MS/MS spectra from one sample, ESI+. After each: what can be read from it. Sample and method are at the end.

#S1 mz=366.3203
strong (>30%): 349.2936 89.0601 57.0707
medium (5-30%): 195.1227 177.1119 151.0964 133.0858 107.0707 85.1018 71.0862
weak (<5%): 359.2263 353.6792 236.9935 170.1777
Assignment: Likely formula C19H40O5 ([M+NH4]+, ion C19H44NO5+). Likely class: Organooxygen compounds. Eluted at 35.8 min.
Assigned peaks: 57.0707 = C4H9+; 71.0862 = C5H11+; 85.1018 = C6H13+; 107.0707 = C4H11O3+; 151.0964 = C6H15O4+; 195.1227 = C8H19O5+
Ranked candidates for C19H40O5 [M+NH4]+: 2-[2-[2-(2-undecoxyethoxy)ethoxy]ethoxy]ethanol, CCCCCCCCCCCOCCOCCOCCOCCO, p=0.50; 2-[2-[2-[2-(9-methyldecoxy)ethoxy]ethoxy]ethoxy]ethanol, CC(C)CCCCCCCCOCCOCCOCCOCCO, p=0.04; something else, p=0.46

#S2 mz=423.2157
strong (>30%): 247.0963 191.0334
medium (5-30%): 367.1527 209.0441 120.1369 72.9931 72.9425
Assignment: Likely formula C26H30O5 ([M+H]+, ion C26H31O5+). Eluted at 37.6 min.
Assigned peaks: 72.9931 = C2HO3+; 191.0334 = C10H7O4+; 209.0441 = C10H9O5+; 247.0963 = C14H15O4+
Ranked candidates for C26H30O5 [M+H]+: 2',4,4'-Trihydroxy-6'-methoxy-3',5'-diprenylchalcone, COc1c(CC=C(C)C)c(O)c(CC=C(C)C)c(O)c1C(=O)C=Cc1ccc(O)cc1, p=0.11; something else, p=0.89

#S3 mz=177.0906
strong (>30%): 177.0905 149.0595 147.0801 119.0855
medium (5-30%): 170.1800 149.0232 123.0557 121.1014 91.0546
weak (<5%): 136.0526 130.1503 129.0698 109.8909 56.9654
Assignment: Ion formula C11H13O2+; adduct and structure open. Possibly formed in the source. Eluted at 35.7 min.
Assigned peaks: 91.0546 = C7H7+ (loss of C4H6O2); 119.0855 = C9H11+ (loss of C2H2O2); 121.1014 = C9H13+ (loss of C2O2); 129.0698 = C10H9+ (loss of CH4O2); 147.0801 = C10H11O+ (loss of CH2O); 149.0595 = C9H9O2+ (loss of C2H4); 177.0905 = C11H13O2+ (precursor)

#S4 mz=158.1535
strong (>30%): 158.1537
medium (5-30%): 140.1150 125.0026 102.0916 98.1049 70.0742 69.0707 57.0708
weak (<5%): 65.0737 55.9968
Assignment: Likely formula C9H19NO ([M+H]+, ion C9H20NO+). Eluted at 36.4 min.
Assigned peaks: 57.0708 = C4H9+; 69.0707 = C5H9+ (loss of C4H11NO); 102.0916 = C5H12NO+ (loss of C4H8); 158.1537 = C9H20NO+ (precursor)
Ranked candidates for C9H19NO [M+H]+: N,N-dibutylformamide, CCCCN(C=O)CCCC, p=0.43; something else, p=0.57

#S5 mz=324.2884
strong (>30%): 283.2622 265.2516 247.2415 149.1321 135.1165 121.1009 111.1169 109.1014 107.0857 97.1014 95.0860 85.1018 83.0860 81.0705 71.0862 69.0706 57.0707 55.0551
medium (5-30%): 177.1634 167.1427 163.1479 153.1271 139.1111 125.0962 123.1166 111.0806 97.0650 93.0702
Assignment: Ion formula C20H38NO2+; adduct and structure open. Eluted at 36.3 min.
Assigned peaks: 55.0551 = C4H7+; 57.0707 = C4H9+; 69.0706 = C5H9+; 71.0862 = C5H11+; 81.0705 = C6H9+; 83.0860 = C6H11+; 85.1018 = C6H13+; 93.0702 = C7H9+; 95.0860 = C7H11+; 97.0650 = C6H9O+; 97.1014 = C7H13+; 107.0857 = C8H11+; 109.1014 = C8H13+; 111.0806 = C7H11O+; 111.1169 = C8H15+; 121.1009 = C9H13+; 123.1166 = C9H15+; 125.0962 = C8H13O+; 135.1165 = C10H15+; 139.1111 = C9H15O+; 149.1321 = C11H17+; 153.1271 = C10H17O+; 163.1479 = C12H19+; 167.1427 = C11H19O+; 177.1634 = C13H21+

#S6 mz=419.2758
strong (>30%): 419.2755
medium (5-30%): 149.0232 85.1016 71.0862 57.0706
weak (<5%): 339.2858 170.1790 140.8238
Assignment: Likely formula C23H40O5 ([M+Na]+, ion C23H40NaO5+). Another ion of the same compound would help confirm this. Eluted at 36.5 min.
Assigned peaks: 57.0706 = C4H9+; 71.0862 = C5H11+; 85.1016 = C6H13+; 149.0232 = C8H5O3+; 419.2755 = C23H40NaO5+ (precursor)

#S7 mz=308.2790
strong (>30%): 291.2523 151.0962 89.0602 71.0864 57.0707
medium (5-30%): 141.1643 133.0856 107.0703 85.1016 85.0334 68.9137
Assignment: Likely formula C16H34O4 ([M+NH4]+, ion C16H38NO4+). Likely class: Organooxygen compounds. Eluted at 33.0 min.
Assigned peaks: 57.0707 = C4H9+; 71.0864 = C5H11+; 85.1016 = C6H13+; 107.0703 = C4H11O3+; 141.1643 = C10H21+; 151.0962 = C6H15O4+
Ranked candidates for C16H34O4 [M+NH4]+: 2-[2-(2-decoxyethoxy)ethoxy]ethanol, CCCCCCCCCCOCCOCCOCCO, p=0.49; 2-[2-[2-(8-methylnonoxy)ethoxy]ethoxy]ethanol, CC(C)CCCCCCCOCCOCCOCCO, p=0.14; 2-[2-[2-(3-methylnonoxy)ethoxy]ethoxy]ethanol, CCCCCCC(C)CCOCCOCCOCCO, p=0.06; 2-[2-[2-(7-methylnonoxy)ethoxy]ethoxy]ethanol, CCC(C)CCCCCCOCCOCCOCCO, p=0.04; something else, p=0.27

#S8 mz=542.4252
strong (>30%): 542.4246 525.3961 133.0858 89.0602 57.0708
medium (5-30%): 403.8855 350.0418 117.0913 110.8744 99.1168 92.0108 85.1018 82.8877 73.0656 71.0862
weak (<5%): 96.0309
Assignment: Likely formula C27H56O9 ([M+NH4]+, ion C27H60NO9+). Likely class: Organooxygen compounds. Eluted at 35.4 min.
Assigned peaks: 57.0708 = C4H9+; 71.0862 = C5H11+; 73.0656 = C4H9O+; 85.1018 = C6H13+; 89.0602 = C4H9O2+; 99.1168 = C7H15+; 117.0913 = C6H13O2+; 133.0858 = C6H13O3+; 542.4246 = C27H60NO9+ (precursor)
Ranked candidates for C27H56O9 [M+NH4]+: CCCCCCCCCCCOCCOCCOCCOCCOCCOCCOCCOCCO, p=0.56; something else, p=0.44

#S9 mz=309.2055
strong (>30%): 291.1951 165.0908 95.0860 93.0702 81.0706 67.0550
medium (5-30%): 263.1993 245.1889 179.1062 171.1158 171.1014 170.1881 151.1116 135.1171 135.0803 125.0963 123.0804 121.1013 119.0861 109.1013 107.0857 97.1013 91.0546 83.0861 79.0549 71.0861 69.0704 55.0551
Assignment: Likely formula C18H28O4 ([M+H]+, ion C18H29O4+). Eluted at 31.8 min.
Assigned peaks: 55.0551 = C4H7+; 67.0550 = C5H7+; 69.0704 = C5H9+; 71.0861 = C5H11+; 79.0549 = C6H7+; 81.0706 = C6H9+; 83.0861 = C6H11+; 91.0546 = C7H7+; 93.0702 = C7H9+; 95.0860 = C7H11+; 97.1013 = C7H13+; 107.0857 = C8H11+; 109.1013 = C8H13+; 119.0861 = C9H11+; 121.1013 = C9H13+; 123.0804 = C8H11O+; 125.0963 = C8H13O+; 135.0803 = C9H11O+; 135.1171 = C10H15+; 151.1116 = C10H15O+; 165.0908 = C10H13O2+; 171.1014 = C9H15O3+; 179.1062 = C11H15O2+

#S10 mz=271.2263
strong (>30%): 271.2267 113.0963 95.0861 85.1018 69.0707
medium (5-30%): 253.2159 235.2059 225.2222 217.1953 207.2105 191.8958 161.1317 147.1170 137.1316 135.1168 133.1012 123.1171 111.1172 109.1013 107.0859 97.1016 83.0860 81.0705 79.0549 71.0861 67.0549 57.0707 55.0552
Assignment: Level 3: related to the [M+H-H2O]+ ion of 9,10-Dihydroxystearic acid, CCCCCCCCC(O)C(O)CCCCCCCC(=O)O, with -C2H4 (-28.0313 Da). (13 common, 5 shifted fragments) Ion formula C16H31O3+. The scaffold is a hypothesis. Eluted at 33.1 min.
Assigned peaks: 55.0552 = C4H7+; 57.0707 = C4H9+; 67.0549 = C5H7+; 69.0707 = C5H9+; 71.0861 = C5H11+; 81.0705 = C6H9+; 83.0860 = C6H11+; 85.1018 = C6H13+; 95.0861 = C7H11+; 97.1016 = C7H13+; 109.1013 = C8H13+; 111.1172 = C8H15+; 113.0963 = C7H13O+; 123.1171 = C9H15+; 133.1012 = C10H13+; 147.1170 = C11H15+; 217.1953 = C16H25+ (loss of 3 H2O); 225.2222 = C15H29O+ (loss of CH2O2); 235.2059 = C16H27O+ (loss of 2 H2O); 271.2267 = C16H31O3+ (precursor)

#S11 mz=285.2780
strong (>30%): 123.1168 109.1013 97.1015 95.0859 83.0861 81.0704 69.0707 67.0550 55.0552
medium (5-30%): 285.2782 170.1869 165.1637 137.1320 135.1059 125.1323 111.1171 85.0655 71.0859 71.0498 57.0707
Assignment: Ion formula C18H37O2+; adduct and structure open. Likely class: Fatty Acyls. Eluted at 35.6 min.
Assigned peaks: 55.0552 = C4H7+; 57.0707 = C4H9+; 67.0550 = C5H7+; 69.0707 = C5H9+; 71.0498 = C4H7O+; 71.0859 = C5H11+; 81.0704 = C6H9+; 83.0861 = C6H11+; 85.0655 = C5H9O+; 95.0859 = C7H11+; 97.1015 = C7H13+; 109.1013 = C8H13+; 111.1171 = C8H15+; 123.1168 = C9H15+; 125.1323 = C9H17+; 137.1320 = C10H17+; 285.2782 = C18H37O2+ (precursor)

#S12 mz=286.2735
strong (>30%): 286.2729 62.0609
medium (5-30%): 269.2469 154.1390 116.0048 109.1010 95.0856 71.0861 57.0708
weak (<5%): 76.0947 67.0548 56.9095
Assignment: N-acylethanolamine; NAE 15:0; C17H35NO2; [M+H]+. Branching and the place of the chain on the backbone are not determined. Eluted at 36.1 min.
Assigned peaks: 57.0708 = C4H9+; 62.0609 = C2H8NO+; 67.0548 = C5H7+; 71.0861 = C5H11+; 95.0856 = C7H11+; 109.1010 = C8H13+; 286.2729 = C17H36NO2+ (precursor)

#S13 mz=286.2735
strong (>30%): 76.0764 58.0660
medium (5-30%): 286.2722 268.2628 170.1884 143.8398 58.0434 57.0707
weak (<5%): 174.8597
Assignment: Likely formula C17H35NO2 ([M+H]+, ion C17H36NO2+). Likely class: Fatty Acyls. Eluted at 35.5 min.
Assigned peaks: 57.0707 = C4H9+; 58.0660 = C3H8N+; 76.0764 = C3H10NO+; 286.2722 = C17H36NO2+ (precursor)
Ranked candidates for C17H35NO2 [M+H]+: N-(2-hydroxypropyl)tetradecanamide, CCCCCCCCCCCCCC(=O)NCC(C)O, p=0.51; something else, p=0.49

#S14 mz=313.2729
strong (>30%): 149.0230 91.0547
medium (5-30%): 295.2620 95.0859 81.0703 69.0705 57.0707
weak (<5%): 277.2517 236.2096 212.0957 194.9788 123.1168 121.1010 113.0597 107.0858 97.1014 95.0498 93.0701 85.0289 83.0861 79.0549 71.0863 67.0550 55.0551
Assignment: Ion formula C19H37O3+; adduct and structure open. Eluted at 34.8 min.
Assigned peaks: 57.0707 = C4H9+; 69.0705 = C5H9+; 81.0703 = C6H9+; 83.0861 = C6H11+; 91.0547 = C7H7+; 95.0859 = C7H11+; 97.1014 = C7H13+

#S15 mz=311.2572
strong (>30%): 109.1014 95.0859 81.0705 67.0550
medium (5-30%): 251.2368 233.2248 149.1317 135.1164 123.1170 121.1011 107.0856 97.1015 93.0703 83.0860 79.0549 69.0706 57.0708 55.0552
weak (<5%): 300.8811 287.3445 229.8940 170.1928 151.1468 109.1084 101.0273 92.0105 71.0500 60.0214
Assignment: Ion formula C19H35O3+; adduct and structure open. Likely class: Fatty Acyls. Eluted at 36.7 min.
Assigned peaks: 55.0552 = C4H7+; 57.0708 = C4H9+; 67.0550 = C5H7+; 69.0706 = C5H9+; 71.0500 = C4H7O+; 79.0549 = C6H7+; 81.0705 = C6H9+; 83.0860 = C6H11+; 93.0703 = C7H9+; 95.0859 = C7H11+; 97.1015 = C7H13+; 107.0856 = C8H11+; 109.1014 = C8H13+; 121.1011 = C9H13+; 123.1170 = C9H15+; 135.1164 = C10H15+; 251.2368 = C17H31O+ (loss of C2H4O2)

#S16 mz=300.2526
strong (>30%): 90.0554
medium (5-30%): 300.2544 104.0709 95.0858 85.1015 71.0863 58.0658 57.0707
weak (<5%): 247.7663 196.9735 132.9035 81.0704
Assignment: Likely formula C17H33NO3 ([M+H]+, ion C17H34NO3+). Likely class: Carboxylic acids and derivatives. Eluted at 36.6 min.
Assigned peaks: 57.0707 = C4H9+; 58.0658 = C3H8N+; 71.0863 = C5H11+; 85.1015 = C6H13+; 90.0554 = C3H8NO2+; 95.0858 = C7H11+; 104.0709 = C4H10NO2+; 300.2544 = C17H34NO3+ (precursor)

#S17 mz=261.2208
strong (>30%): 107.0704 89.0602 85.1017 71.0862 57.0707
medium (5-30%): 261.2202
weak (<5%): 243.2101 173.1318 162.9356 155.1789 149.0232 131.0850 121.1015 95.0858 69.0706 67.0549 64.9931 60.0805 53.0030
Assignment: Ion formula C18H29O+; adduct and structure open. Another ion of the same compound would help confirm this. Eluted at 36.0 min.
Assigned peaks: 57.0707 = C4H9+; 71.0862 = C5H11+; 85.1017 = C6H13+; 261.2202 = C18H29O+ (precursor)

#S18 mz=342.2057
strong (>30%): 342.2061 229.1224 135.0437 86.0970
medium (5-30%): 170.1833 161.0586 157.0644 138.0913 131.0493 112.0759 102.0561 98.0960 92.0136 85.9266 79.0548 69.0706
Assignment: Ion formula C21H28NO3+; adduct and structure open. Likely class: Benzodioxoles. Eluted at 33.6 min.
Assigned peaks: 69.0706 = C5H9+; 79.0548 = C6H7+; 86.0970 = C5H12N+; 98.0960 = C6H12N+; 102.0561 = C4H8NO2+; 112.0759 = C6H10NO+; 131.0493 = C9H7O+; 135.0437 = C8H7O2+; 138.0913 = C8H12NO+; 157.0644 = C11H9O+; 229.1224 = C15H17O2+; 342.2061 = C21H28NO3+ (precursor)

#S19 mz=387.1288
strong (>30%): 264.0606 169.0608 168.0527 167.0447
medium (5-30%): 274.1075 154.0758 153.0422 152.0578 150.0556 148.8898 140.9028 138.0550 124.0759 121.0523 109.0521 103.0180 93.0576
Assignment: Likely formula C18H18N4O6 ([M+H]+, ion C18H19N4O6+). Eluted at 36.6 min.
Assigned peaks: 121.0523 = C7H7NO+•; 124.0759 = C7H10NO+; 138.0550 = C7H8NO2+; 150.0556 = C8H8NO2+; 152.0578 = C7H8N2O2+•; 153.0422 = C7H7NO3+•; 167.0447 = C7H7N2O3+; 168.0527 = C7H8N2O3+•; 169.0608 = C7H9N2O3+; 274.1075 = C15H16NO4+
Ranked candidates for C18H18N4O6 [M+H]+: COc1cc([N+](=O)[O-])ccc1N=NC(C(C)=O)C(=O)Nc1ccccc1OC, p=0.49; COc1ccc(N=NC(C(C)=O)C(=O)Nc2ccccc2OC)c([N+](=O)[O-])c1, p=0.18; something else, p=0.33

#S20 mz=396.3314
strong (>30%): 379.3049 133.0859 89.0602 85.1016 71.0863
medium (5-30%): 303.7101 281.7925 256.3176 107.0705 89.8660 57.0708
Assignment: Likely formula C20H42O6 ([M+NH4]+, ion C20H46NO6+). Eluted at 33.0 min.
Assigned peaks: 57.0708 = C4H9+; 71.0863 = C5H11+; 85.1016 = C6H13+; 89.0602 = C4H9O2+; 107.0705 = C4H11O3+; 133.0859 = C6H13O3+
Ranked candidates for C20H42O6 [M+NH4]+: 2-[2-[2-[2-(2-decoxyethoxy)ethoxy]ethoxy]ethoxy]ethanol, CCCCCCCCCCOCCOCCOCCOCCOCCO, p=0.52; CCCCC(C)CCCCOCCOCCOCCOCCOCCO, p=0.06; CCCCCCC(C)CCOCCOCCOCCOCCOCCO, p=0.05; CC(C)CCCCCCCOCCOCCOCCOCCOCCO, p=0.04; CCCCCC(C)CCCOCCOCCOCCOCCOCCO, p=0.04; something else, p=0.29

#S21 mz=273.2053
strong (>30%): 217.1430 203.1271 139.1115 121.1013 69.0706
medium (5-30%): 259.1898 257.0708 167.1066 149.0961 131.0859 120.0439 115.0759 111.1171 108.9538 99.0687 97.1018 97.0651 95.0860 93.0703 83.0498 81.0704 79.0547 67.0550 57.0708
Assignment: Likely formula C15H28O4 ([M+H]+, ion C15H29O4+). Likely class: Fatty Acyls. Eluted at 36.2 min.
Assigned peaks: 57.0708 = C4H9+; 67.0550 = C5H7+; 69.0706 = C5H9+; 79.0547 = C6H7+; 81.0704 = C6H9+; 83.0498 = C5H7O+; 93.0703 = C7H9+; 95.0860 = C7H11+; 97.0651 = C6H9O+; 97.1018 = C7H13+; 111.1171 = C8H15+; 115.0759 = C6H11O2+; 121.1013 = C9H13+; 131.0859 = C10H11+; 139.1115 = C9H15O+; 149.0961 = C10H13O+; 217.1430 = C11H21O4+ (loss of C4H8)
Ranked candidates for C15H28O4 [M+H]+: 10-O-butyl 1-O-methyl decanedioate, CCCCOC(=O)CCCCCCCCC(=O)OC, p=0.48; something else, p=0.52

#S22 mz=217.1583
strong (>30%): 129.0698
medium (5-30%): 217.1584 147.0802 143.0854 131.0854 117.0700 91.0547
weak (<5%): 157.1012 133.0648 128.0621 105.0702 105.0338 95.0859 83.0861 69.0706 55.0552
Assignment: Ion formula C15H21O+; adduct and structure open. Likely class: Cinnamaldehydes. Eluted at 37.4 min.
Assigned peaks: 55.0552 = C4H7+; 91.0547 = C7H7+; 117.0700 = C9H9+; 129.0698 = C10H9+ (loss of C5H12O); 131.0854 = C10H11+ (loss of C5H10O); 143.0854 = C11H11+ (loss of C4H10O); 147.0802 = C10H11O+ (loss of C5H10); 217.1584 = C15H21O+ (precursor)

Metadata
Acquired on: Q Exactive
Sample: material: sewage sludge; method: iterative inclusion list acquisition
Project: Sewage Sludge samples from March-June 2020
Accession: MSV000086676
